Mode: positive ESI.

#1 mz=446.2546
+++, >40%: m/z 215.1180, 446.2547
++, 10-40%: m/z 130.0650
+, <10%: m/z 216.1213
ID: Composition C26H32N5O2+; not identified further. Likely class: Indoles and derivatives. Eluted at 149 s.
Peak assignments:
130.0650 = C9H8N+
215.1180 = C13H15N2O+
446.2547 = precursor

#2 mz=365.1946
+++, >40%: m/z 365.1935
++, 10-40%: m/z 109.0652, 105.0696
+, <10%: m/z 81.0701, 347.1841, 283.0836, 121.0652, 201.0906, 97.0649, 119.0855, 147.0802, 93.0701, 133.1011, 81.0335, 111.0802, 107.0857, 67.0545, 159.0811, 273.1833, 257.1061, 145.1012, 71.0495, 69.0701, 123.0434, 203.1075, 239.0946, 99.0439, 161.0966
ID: No annotation. Eluted at 143 s.

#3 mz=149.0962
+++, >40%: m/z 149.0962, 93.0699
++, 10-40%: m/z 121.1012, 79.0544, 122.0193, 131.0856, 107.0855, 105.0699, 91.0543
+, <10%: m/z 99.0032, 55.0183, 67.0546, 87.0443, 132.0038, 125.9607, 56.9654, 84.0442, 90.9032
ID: Composition C10H13O+; not identified further. Eluted at 141 s.
Peak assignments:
55.0183 = C3H3O+ (loss of C7H10)
67.0546 = C5H7+ (loss of C5H6O)
79.0544 = C6H7+ (loss of C4H6O)
91.0543 = C7H7+ (loss of C3H6O)
93.0699 = C7H9+ (loss of C3H4O)
105.0699 = C8H9+ (loss of C2H4O)
107.0855 = C8H11+ (loss of C2H2O)
121.1012 = C9H13+ (loss of CO)
131.0856 = C10H11+ (loss of H2O)
149.0962 = precursor

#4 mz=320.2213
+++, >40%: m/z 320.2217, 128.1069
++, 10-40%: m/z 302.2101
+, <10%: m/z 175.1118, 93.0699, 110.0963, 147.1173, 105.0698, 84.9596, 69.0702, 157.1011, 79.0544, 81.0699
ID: Composition C19H30NO3+; not identified further. Eluted at 144 s.
Peak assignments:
69.0702 = C5H9+
79.0544 = C6H7+
81.0699 = C6H9+
93.0699 = C7H9+
105.0698 = C8H9+
110.0963 = C7H12N+
128.1069 = C7H14NO+ (loss of C12H16O2)
147.1173 = C11H15+ (loss of C8H15NO3)
157.1011 = C12H13+ (loss of C7H17NO3)
175.1118 = C12H15O+ (loss of C7H15NO2)
302.2101 = C19H28NO2+ (loss of H2O)
320.2217 = precursor

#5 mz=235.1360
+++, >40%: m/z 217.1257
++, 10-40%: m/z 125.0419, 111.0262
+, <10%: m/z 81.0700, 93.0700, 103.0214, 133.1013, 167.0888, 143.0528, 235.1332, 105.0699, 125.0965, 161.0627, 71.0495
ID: C11H23O3S+; most likely C11H22O3S as [M+H]+. No structure assigned. Eluted at 148 s.
Peak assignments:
71.0495 = C4H7O+ (loss of C7H16O2S)
81.0700 = C6H9+ (loss of C5H14O3S)
93.0700 = C7H9+ (loss of C4H14O3S)
103.0214 = C4H7OS+ (loss of C7H16O2)
105.0699 = C8H9+ (loss of C3H14O3S)
111.0262 = C6H7S+ (loss of C5H16O3)
125.0419 = C7H9S+ (loss of C4H14O3)
125.0965 = C8H13O+ (loss of C3H10O2S)
133.1013 = C10H13+ (loss of CH10O3S)
161.0627 = C7H13O2S+ (loss of C4H10O)
167.0888 = C10H15S+ (loss of CH8O3)
217.1257 = C11H21O2S+ (loss of H2O)

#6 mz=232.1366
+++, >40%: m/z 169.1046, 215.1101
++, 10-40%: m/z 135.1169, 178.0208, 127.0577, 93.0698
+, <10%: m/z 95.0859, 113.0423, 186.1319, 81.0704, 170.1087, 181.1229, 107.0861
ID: Composition C11H22NO2S+; not identified further. Likely class: Carboxylic acids and derivatives. Eluted at 135 s.
Peak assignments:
81.0704 = C6H9+ (loss of C5H13NO2S)
93.0698 = C7H9+ (loss of C4H13NO2S)
95.0859 = C7H11+ (loss of C4H11NO2S)
107.0861 = C8H11+ (loss of C3H11NO2S)
113.0423 = C6H9S+ (loss of C5H13NO2)
127.0577 = C7H11S+ (loss of C4H11NO2)
135.1169 = C10H15+ (loss of CH7NO2S)
169.1046 = C10H17S+ (loss of CH5NO2)
181.1229 = C11H17O2+ (loss of H5NS)
186.1319 = C10H20NS+ (loss of CH2O2)
215.1101 = C11H19O2S+ (loss of NH3)

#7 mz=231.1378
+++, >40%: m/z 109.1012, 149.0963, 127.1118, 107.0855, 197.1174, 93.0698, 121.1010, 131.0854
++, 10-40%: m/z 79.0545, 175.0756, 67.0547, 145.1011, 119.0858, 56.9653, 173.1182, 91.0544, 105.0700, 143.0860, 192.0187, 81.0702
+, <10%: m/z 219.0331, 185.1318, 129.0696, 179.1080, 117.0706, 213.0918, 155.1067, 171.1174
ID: Composition C15H19O2+; not identified further. Eluted at 139 s.
Peak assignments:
67.0547 = C5H7+ (loss of C10H12O2)
79.0545 = C6H7+ (loss of C9H12O2)
81.0702 = C6H9+ (loss of C9H10O2)
91.0544 = C7H7+ (loss of C8H12O2)
93.0698 = C7H9+ (loss of C8H10O2)
105.0700 = C8H9+ (loss of C7H10O2)
107.0855 = C8H11+ (loss of C7H8O2)
109.1012 = C8H13+ (loss of C7H6O2)
117.0706 = C9H9+ (loss of C6H10O2)
119.0858 = C9H11+ (loss of C6H8O2)
121.1010 = C9H13+ (loss of C6H6O2)
127.1118 = C8H15O+ (loss of C7H4O)
129.0696 = C10H9+ (loss of C5H10O2)
131.0854 = C10H11+ (loss of C5H8O2)
143.0860 = C11H11+ (loss of C4H8O2)
145.1011 = C11H13+ (loss of C4H6O2)
149.0963 = C10H13O+ (loss of C5H6O)
155.1067 = C9H15O2+ (loss of C6H4)
171.1174 = C13H15+ (loss of C2H4O2)
175.0756 = C11H11O2+ (loss of C4H8)
185.1318 = C14H17+ (loss of CH2O2)

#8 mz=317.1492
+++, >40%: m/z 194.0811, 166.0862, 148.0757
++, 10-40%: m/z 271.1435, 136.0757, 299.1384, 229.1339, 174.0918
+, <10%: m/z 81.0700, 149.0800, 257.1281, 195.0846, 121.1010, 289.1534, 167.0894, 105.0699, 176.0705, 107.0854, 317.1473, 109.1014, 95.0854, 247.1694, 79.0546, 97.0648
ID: Composition C17H21N2O4+; not identified further. Eluted at 153 s.
Peak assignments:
79.0546 = C6H7+
81.0700 = C6H9+
95.0854 = C7H11+
97.0648 = C6H9O+
105.0699 = C8H9+
107.0854 = C8H11+
109.1014 = C8H13+
121.1010 = C9H13+ (loss of C8H8N2O4)
136.0757 = C8H10NO+ (loss of C9H11NO3)
148.0757 = C9H10NO+ (loss of C8H11NO3)
166.0862 = C9H12NO2+ (loss of C8H9NO2)
174.0918 = C11H12NO+ (loss of C6H9NO3)
176.0705 = C10H10NO2+ (loss of C7H11NO2)
194.0811 = C10H12NO3+ (loss of C7H9NO)
229.1339 = C14H17N2O+ (loss of C3H4O3)
257.1281 = C15H17N2O2+ (loss of C2H4O2)
271.1435 = C16H19N2O2+ (loss of CH2O2)
289.1534 = C16H21N2O3+ (loss of CO)
299.1384 = C17H19N2O3+ (loss of H2O)
317.1473 = precursor

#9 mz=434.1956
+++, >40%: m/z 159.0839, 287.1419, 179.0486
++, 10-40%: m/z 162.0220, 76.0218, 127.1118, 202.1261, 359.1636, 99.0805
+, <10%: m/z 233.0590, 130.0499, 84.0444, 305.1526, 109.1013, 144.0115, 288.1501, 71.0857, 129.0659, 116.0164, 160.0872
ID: C18H32N3O7S+; most likely C18H31N3O7S as [M+H]+. No structure assigned. Likely class: Carboxylic acids and derivatives. Eluted at 142 s.
Candidates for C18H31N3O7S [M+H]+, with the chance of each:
0.21 CCCCCC(=O)CCSCC(NC(=O)CCC(N)C(=O)O)C(=O)NCC(=O)O (in silico)
0.79 something else
Peak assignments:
71.0857 = C5H11+
76.0218 = C2H6NS+
84.0444 = C4H6NO+
99.0805 = C6H11O+
109.1013 = C8H13+
116.0164 = C4H6NOS+
127.1118 = C8H15O+
129.0659 = C5H9N2O2+
130.0499 = C5H8NO3+
144.0115 = C5H6NO2S+
159.0839 = C8H15OS+
162.0220 = C5H8NO3S+
202.1261 = C10H20NOS+
287.1419 = C13H23N2O3S+ (loss of C5H9NO4)
305.1526 = C13H25N2O4S+ (loss of C5H7NO3)
359.1636 = C16H27N2O5S+ (loss of C2H5NO2)

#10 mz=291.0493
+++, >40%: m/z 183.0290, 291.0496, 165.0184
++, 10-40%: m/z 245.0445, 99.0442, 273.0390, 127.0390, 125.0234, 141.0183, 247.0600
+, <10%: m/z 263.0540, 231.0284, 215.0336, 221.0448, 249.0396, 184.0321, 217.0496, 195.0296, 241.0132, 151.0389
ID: Composition C14H11O7+; not identified further. Eluted at 129 s.
Peak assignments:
125.0234 = C6H5O3+ (loss of C8H6O4)
127.0390 = C6H7O3+ (loss of C8H4O4)
141.0183 = C6H5O4+ (loss of C8H6O3)
151.0389 = C8H7O3+ (loss of C6H4O4)
165.0184 = C8H5O4+ (loss of C6H6O3)
183.0290 = C8H7O5+ (loss of C6H4O2)
195.0296 = C9H7O5+ (loss of C5H4O2)
215.0336 = C12H7O4+ (loss of C2H4O3)
217.0496 = C12H9O4+ (loss of C2H2O3)
221.0448 = C11H9O5+ (loss of C3H2O2)
231.0284 = C12H7O5+ (loss of C2H4O2)
245.0445 = C13H9O5+ (loss of CH2O2)
247.0600 = C13H11O5+ (loss of CO2)
249.0396 = C12H9O6+ (loss of C2H2O)
263.0540 = C13H11O6+ (loss of CO)
273.0390 = C14H9O6+ (loss of H2O)
291.0496 = precursor

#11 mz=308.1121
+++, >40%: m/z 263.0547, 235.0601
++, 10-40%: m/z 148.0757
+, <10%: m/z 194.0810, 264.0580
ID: Formula only (level 4): C15H17NO6, [M+H]+. Eluted at 137 s.
Peak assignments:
148.0757 = C9H10NO+ (loss of C6H8O5)
194.0810 = C10H12NO3+ (loss of C5H6O3)
235.0601 = C12H11O5+ (loss of C3H7NO)
263.0547 = C13H11O6+ (loss of C2H7N)

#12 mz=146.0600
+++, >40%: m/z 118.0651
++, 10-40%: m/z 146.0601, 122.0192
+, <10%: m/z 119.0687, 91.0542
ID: Composition C9H8NO+; not identified further. Eluted at 135 s.
Peak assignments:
91.0542 = C7H7+ (loss of C2HNO)
118.0651 = C8H8N+ (loss of CO)
146.0601 = precursor

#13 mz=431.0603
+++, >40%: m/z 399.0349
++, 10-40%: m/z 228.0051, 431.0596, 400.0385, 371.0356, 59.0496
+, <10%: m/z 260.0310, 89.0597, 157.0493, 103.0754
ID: Tentative composition C20H15O11+. Eluted at 151 s.
Peak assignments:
399.0349 = C19H11O10+ (loss of CH4O)
431.0596 = precursor

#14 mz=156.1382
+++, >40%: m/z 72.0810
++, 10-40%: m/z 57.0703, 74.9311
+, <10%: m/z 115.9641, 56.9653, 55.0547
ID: Composition C9H18NO+; not identified further. Eluted at 152 s.
Peak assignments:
55.0547 = C4H7+ (loss of C5H11NO)
57.0703 = C4H9+ (loss of C5H9NO)
72.0810 = C4H10N+ (loss of C5H8O)

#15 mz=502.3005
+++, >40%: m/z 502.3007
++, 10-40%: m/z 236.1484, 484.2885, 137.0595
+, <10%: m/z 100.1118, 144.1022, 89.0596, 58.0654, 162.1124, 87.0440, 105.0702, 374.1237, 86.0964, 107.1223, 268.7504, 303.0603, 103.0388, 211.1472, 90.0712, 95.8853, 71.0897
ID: Tentative composition C25H44NO9+. Eluted at 154 s.
Peak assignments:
58.0654 = C3H8N+
86.0964 = C5H12N+
87.0440 = C4H7O2+
89.0596 = C4H9O2+
100.1118 = C6H14N+
103.0388 = C4H7O3+
105.0702 = C8H9+
137.0595 = C8H9O2+
144.1022 = C7H14NO2+
162.1124 = C7H16NO3+
211.1472 = C16H19+
236.1484 = C10H22NO5+
484.2885 = C25H42NO8+ (loss of H2O)
502.3007 = precursor

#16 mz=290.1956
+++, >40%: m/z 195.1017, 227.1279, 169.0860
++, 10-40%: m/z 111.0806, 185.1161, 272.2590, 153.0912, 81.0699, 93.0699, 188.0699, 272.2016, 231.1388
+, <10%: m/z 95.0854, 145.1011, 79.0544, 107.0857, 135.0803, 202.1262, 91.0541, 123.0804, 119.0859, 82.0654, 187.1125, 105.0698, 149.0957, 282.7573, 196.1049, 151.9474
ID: C14H28NO5+; most likely C14H24O5 as [M+NH4]+. No structure assigned. Eluted at 146 s.
Peak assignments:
79.0544 = C6H7+
81.0699 = C6H9+
91.0541 = C7H7+ (loss of C7H21NO5)
93.0699 = C7H9+ (loss of C7H19NO5)
95.0854 = C7H11+ (loss of C7H17NO5)
105.0698 = C8H9+ (loss of C6H19NO5)
107.0857 = C8H11+ (loss of C6H17NO5)
111.0806 = C7H11O+ (loss of C7H17NO4)
119.0859 = C9H11+ (loss of C5H17NO5)
123.0804 = C8H11O+ (loss of C6H17NO4)
135.0803 = C9H11O+ (loss of C5H17NO4)
145.1011 = C11H13+ (loss of C3H15NO5)
149.0957 = C10H13O+ (loss of C4H15NO4)
153.0912 = C9H13O2+ (loss of C5H15NO3)
187.1125 = C13H15O+ (loss of CH13NO4)
195.1017 = C11H15O3+ (loss of C3H13NO2)
227.1279 = C12H19O4+ (loss of C2H9NO)

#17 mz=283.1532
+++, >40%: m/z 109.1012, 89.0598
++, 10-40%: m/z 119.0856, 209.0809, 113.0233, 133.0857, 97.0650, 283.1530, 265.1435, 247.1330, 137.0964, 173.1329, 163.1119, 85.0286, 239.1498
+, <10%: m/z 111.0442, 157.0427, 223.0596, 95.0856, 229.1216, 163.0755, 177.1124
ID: Composition C15H23O5+; not identified further. Likely class: Prenol lipids. Eluted at 134 s.
Peak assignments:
85.0286 = C4H5O2+ (loss of C11H18O3)
89.0598 = C4H9O2+ (loss of C11H14O3)
95.0856 = C7H11+ (loss of C8H12O5)
97.0650 = C6H9O+ (loss of C9H14O4)
109.1012 = C8H13+ (loss of C7H10O5)
111.0442 = C6H7O2+ (loss of C9H16O3)
113.0233 = C5H5O3+ (loss of C10H18O2)
119.0856 = C9H11+ (loss of C6H12O5)
133.0857 = C6H13O3+ (loss of C9H10O2)
137.0964 = C9H13O+ (loss of C6H10O4)
163.0755 = C10H11O2+ (loss of C5H12O3)
163.1119 = C11H15O+ (loss of C4H8O4)
173.1329 = C13H17+ (loss of C2H6O5)
177.1124 = C8H17O4+ (loss of C7H6O)
209.0809 = C11H13O4+ (loss of C4H10O)
229.1216 = C15H17O2+ (loss of 3 H2O)
247.1330 = C15H19O3+ (loss of 2 H2O)
265.1435 = C15H21O4+ (loss of H2O)
283.1530 = precursor

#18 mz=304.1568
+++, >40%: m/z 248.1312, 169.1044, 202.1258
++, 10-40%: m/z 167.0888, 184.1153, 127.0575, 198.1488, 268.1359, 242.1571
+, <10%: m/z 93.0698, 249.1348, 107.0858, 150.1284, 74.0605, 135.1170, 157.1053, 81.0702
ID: C14H26NO4S+; most likely C14H25NO4S as [M+H]+. No structure assigned. Likely class: Carboxylic acids and derivatives. Eluted at 145 s.
Peak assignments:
74.0605 = C3H8NO+
81.0702 = C6H9+
93.0698 = C7H9+
107.0858 = C8H11+ (loss of C6H15NO4S)
127.0575 = C7H11S+ (loss of C7H15NO4)
135.1170 = C10H15+ (loss of C4H11NO4S)
150.1284 = C10H16N+ (loss of C4H10O4S)
157.1053 = C9H17S+ (loss of C5H9NO4)
167.0888 = C10H15S+ (loss of C4H11NO4)
169.1044 = C10H17S+ (loss of C4H9NO4)
184.1153 = C10H18NS+ (loss of C4H8O4)
198.1488 = C11H20NO2+ (loss of C3H6O2S)
202.1258 = C10H20NOS+ (loss of C4H6O3)
242.1571 = C13H24NOS+ (loss of CH2O3)
248.1312 = C11H22NO3S+ (loss of C3H4O)
268.1359 = C14H22NO2S+ (loss of 2 H2O)

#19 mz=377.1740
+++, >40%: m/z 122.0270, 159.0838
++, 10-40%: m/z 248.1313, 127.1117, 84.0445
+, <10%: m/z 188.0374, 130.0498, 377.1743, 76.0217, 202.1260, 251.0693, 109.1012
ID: C16H29N2O6S+; most likely C16H28N2O6S as [M+H]+. No structure assigned. Likely class: Carboxylic acids and derivatives. Eluted at 144 s.
Candidates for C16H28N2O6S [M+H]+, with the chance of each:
0.22 CCCCCC(=O)CCSCC(NC(=O)CCC(N)C(=O)O)C(=O)O (in silico)
0.78 something else
Peak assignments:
76.0217 = C2H6NS+
84.0445 = C4H6NO+
109.1012 = C8H13+
122.0270 = C3H8NO2S+
127.1117 = C8H15O+
130.0498 = C5H8NO3+
159.0838 = C8H15OS+
188.0374 = C7H10NO3S+ (loss of C9H19NO3)
202.1260 = C10H20NOS+ (loss of C6H9NO5)
248.1313 = C11H22NO3S+ (loss of C5H7NO3)
251.0693 = C8H15N2O5S+ (loss of C8H14O)
377.1743 = precursor

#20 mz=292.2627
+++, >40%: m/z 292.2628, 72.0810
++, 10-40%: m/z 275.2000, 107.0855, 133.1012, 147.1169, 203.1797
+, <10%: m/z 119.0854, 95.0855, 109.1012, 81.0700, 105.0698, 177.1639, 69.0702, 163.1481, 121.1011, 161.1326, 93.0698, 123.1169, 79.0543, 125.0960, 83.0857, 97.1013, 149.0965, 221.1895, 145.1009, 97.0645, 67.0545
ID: Composition C19H34NO+; not identified further. Eluted at 155 s.
Peak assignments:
67.0545 = C5H7+
69.0702 = C5H9+
72.0810 = C4H10N+
79.0543 = C6H7+
81.0700 = C6H9+
83.0857 = C6H11+
93.0698 = C7H9+ (loss of C12H25NO)
95.0855 = C7H11+ (loss of C12H23NO)
97.0645 = C6H9O+ (loss of C13H25N)
97.1013 = C7H13+ (loss of C12H21NO)
105.0698 = C8H9+ (loss of C11H25NO)
107.0855 = C8H11+ (loss of C11H23NO)
109.1012 = C8H13+ (loss of C11H21NO)
119.0854 = C9H11+ (loss of C10H23NO)
121.1011 = C9H13+ (loss of C10H21NO)
123.1169 = C9H15+ (loss of C10H19NO)
125.0960 = C8H13O+ (loss of C11H21N)
133.1012 = C10H13+ (loss of C9H21NO)
145.1009 = C11H13+ (loss of C8H21NO)
147.1169 = C11H15+ (loss of C8H19NO)
149.0965 = C10H13O+ (loss of C9H21N)
161.1326 = C12H17+ (loss of C7H17NO)
163.1481 = C12H19+ (loss of C7H15NO)
177.1639 = C13H21+ (loss of C6H13NO)
203.1797 = C15H23+ (loss of C4H11NO)
221.1895 = C15H25O+ (loss of C4H9N)
292.2628 = precursor

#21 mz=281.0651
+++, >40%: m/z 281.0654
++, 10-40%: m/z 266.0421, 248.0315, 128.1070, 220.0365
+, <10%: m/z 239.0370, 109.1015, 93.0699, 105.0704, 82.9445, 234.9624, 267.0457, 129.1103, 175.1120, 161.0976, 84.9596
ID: C13H13O7+; most likely C13H12O7 as [M+H]+. No structure assigned. Eluted at 141 s.
Candidates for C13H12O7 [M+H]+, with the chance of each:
0.24 Tricrozarin b, COC1=CC(=O)c2c(O)c(OC)c(OC)c(O)c2C1=O
0.76 something else
Peak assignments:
93.0699 = C7H9+ (loss of C6H4O7)
105.0704 = C8H9+ (loss of C5H4O7)
220.0365 = C11H8O5+•
248.0315 = C12H8O6+•
266.0421 = C12H10O7+•
281.0654 = precursor

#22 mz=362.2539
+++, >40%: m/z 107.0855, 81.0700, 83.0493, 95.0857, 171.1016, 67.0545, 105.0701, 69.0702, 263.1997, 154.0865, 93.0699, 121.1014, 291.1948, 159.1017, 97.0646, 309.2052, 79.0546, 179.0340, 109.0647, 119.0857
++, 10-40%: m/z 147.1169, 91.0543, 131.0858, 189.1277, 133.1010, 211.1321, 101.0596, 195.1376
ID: Composition C18H36NO6+; not identified further. Eluted at 155 s.
Peak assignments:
67.0545 = C5H7+
69.0702 = C5H9+
79.0546 = C6H7+
81.0700 = C6H9+
83.0493 = C5H7O+
91.0543 = C7H7+
93.0699 = C7H9+
95.0857 = C7H11+
97.0646 = C6H9O+
101.0596 = C5H9O2+
105.0701 = C8H9+
107.0855 = C8H11+
109.0647 = C7H9O+
119.0857 = C9H11+
121.1014 = C9H13+
131.0858 = C10H11+
133.1010 = C10H13+
147.1169 = C11H15+
154.0865 = C8H12NO2+
159.1017 = C8H15O3+
171.1016 = C9H15O3+ (loss of C9H21NO3)
189.1277 = C13H17O+ (loss of C5H19NO5)
195.1376 = C12H19O2+ (loss of C6H17NO4)
263.1997 = C17H27O2+ (loss of CH9NO4)
291.1948 = C18H27O3+ (loss of H9NO3)
309.2052 = C18H29O4+ (loss of 2 H2O + NH3)

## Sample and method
Source given for the study: environmental samples
MS platform: Q Exactive
Preparation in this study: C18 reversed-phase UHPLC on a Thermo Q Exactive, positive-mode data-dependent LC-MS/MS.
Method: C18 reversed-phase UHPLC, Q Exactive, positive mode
Dataset: EMP 500 Metabolomics
